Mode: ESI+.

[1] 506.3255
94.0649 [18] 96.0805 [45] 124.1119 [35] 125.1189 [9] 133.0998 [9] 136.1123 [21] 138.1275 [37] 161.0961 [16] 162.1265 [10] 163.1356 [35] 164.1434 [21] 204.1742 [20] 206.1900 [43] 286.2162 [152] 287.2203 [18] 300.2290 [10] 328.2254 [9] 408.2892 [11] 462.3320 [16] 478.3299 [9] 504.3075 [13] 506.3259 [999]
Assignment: Formula only (level 4): ion C32H44NO4+; adduct uncertain. Eluted at 10.7 min.
Annotated peaks: 94.0649 C6H8N+; 96.0805 C6H10N+; 124.1119 C8H14N+; 136.1123 C9H14N+; 138.1275 C9H16N+; 161.0961 C11H13O+; 162.1265 C11H16N+; 163.1356 C11H17N+•; 164.1434 C11H18N+; 204.1742 C14H22N+; 206.1900 C14H24N+; 286.2162 C19H28NO+; 328.2254 C21H30NO2+; 408.2892 C27H38NO2+ (loss of C5H6O2); 478.3299 C31H44NO3+ (loss of CO); 506.3259 C32H44NO4+ precursor

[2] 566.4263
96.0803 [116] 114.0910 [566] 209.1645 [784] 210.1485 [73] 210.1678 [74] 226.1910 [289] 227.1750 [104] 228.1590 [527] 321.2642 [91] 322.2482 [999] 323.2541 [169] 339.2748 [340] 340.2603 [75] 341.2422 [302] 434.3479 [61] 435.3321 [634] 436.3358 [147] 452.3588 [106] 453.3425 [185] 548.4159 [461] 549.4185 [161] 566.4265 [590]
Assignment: Ion formula probably C30H56N5O5+. (p = 0.64). Eluted at 7.7 min.
Annotated peaks: 96.0803 C6H10N+; 114.0910 C6H12NO+; 209.1645 C12H21N2O+; 210.1485 C12H20NO2+; 226.1910 C12H24N3O+; 227.1750 C12H23N2O2+; 228.1590 C12H22NO3+; 321.2642 C18H33N4O+; 322.2482 C18H32N3O2+; 339.2748 C18H35N4O2+; 341.2422 C18H33N2O4+; 434.3479 C24H44N5O2+; 435.3321 C24H43N4O3+; 452.3588 C24H46N5O3+; 453.3425 C24H45N4O4+; 548.4159 C30H54N5O4+ (loss of H2O); 566.4265 C30H56N5O5+ precursor
Chance of each structure for C30H55N5O5 [M+H]+: O=C1CCCCCNC(=O)CCCCCNC(=O)CCCCCNC(=O)CCCCCNC(=O)CCCCCN1, p=11%; N#CCCCCCNC(=O)CCCCCNC(=O)CCCCCNC(=O)CCCCCNC(=O)CCCCCO (in silico), p=7%; not listed, p=82%

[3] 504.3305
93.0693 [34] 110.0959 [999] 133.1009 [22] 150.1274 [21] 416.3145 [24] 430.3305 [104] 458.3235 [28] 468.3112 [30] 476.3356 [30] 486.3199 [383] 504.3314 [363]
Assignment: Composition C29H46NO6+; not identified further. (p = 0.99). Eluted at 9.7 min.
Annotated peaks: 110.0959 C7H12N+; 430.3305 C27H44NO3+ (loss of C2H2O3); 486.3199 C29H44NO5+ (loss of H2O); 504.3314 C29H46NO6+ precursor

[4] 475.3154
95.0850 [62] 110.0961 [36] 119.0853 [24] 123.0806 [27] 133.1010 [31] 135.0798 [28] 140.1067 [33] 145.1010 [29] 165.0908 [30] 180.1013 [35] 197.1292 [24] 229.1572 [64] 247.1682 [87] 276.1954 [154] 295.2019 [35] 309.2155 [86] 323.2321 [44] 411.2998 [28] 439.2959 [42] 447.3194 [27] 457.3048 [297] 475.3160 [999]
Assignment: Composition C27H43N2O5+; not identified further. (p = 0.96). Eluted at 10.3 min.
Annotated peaks: 95.0850 C7H11+; 110.0961 C7H12N+; 119.0853 C9H11+; 123.0806 C8H11O+; 133.1010 C10H13+; 135.0798 C9H11O+; 140.1067 C8H14NO+; 145.1010 C11H13+; 165.0908 C10H13O2+; 180.1013 C10H14NO2+; 229.1572 C16H21O+; 247.1682 C16H23O2+; 276.1954 C17H26NO2+; 323.2321 C18H31N2O3+; 411.2998 C26H39N2O2+ (loss of CH2O2 + H2O); 447.3194 C26H43N2O4+ (loss of CO); 457.3048 C27H41N2O4+ (loss of H2O); 475.3160 C27H43N2O5+ precursor

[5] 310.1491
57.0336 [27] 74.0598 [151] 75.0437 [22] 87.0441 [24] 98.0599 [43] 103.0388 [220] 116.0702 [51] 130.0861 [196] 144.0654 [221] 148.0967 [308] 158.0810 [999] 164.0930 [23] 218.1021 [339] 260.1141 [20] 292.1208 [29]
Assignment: Ion C12H24NO8+, likely [M+H]+ of C12H23NO8; structure open. (p = 0.91). Eluted at 1.1 min.
Annotated peaks: 74.0598 C3H8NO+; 98.0599 C5H8NO+; 103.0388 C4H7O3+; 116.0702 C5H10NO2+; 130.0861 C6H12NO2+; 144.0654 C6H10NO3+; 148.0967 C6H14NO3+; 158.0810 C7H12NO3+; 218.1021 C9H16NO5+ (loss of C3H8O3)
Chance of each structure for C12H23NO8 [M+H]+: COC1OC(CC2(CO)NCC(O)C2O)C(O)C(O)C1O, p=7%; COC1OC(CN2CC(O)C(O)C2CO)C(O)C(O)C1O, p=5%; not listed, p=88%

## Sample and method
Source given for the study: environmental samples
Acquired on: Q Exactive
Preparation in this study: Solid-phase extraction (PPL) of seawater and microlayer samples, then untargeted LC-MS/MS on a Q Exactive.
Run details: extract: solid-phase extraction (PPL); material: dissolved organic matter; setting: seaspray mesocosm
Project: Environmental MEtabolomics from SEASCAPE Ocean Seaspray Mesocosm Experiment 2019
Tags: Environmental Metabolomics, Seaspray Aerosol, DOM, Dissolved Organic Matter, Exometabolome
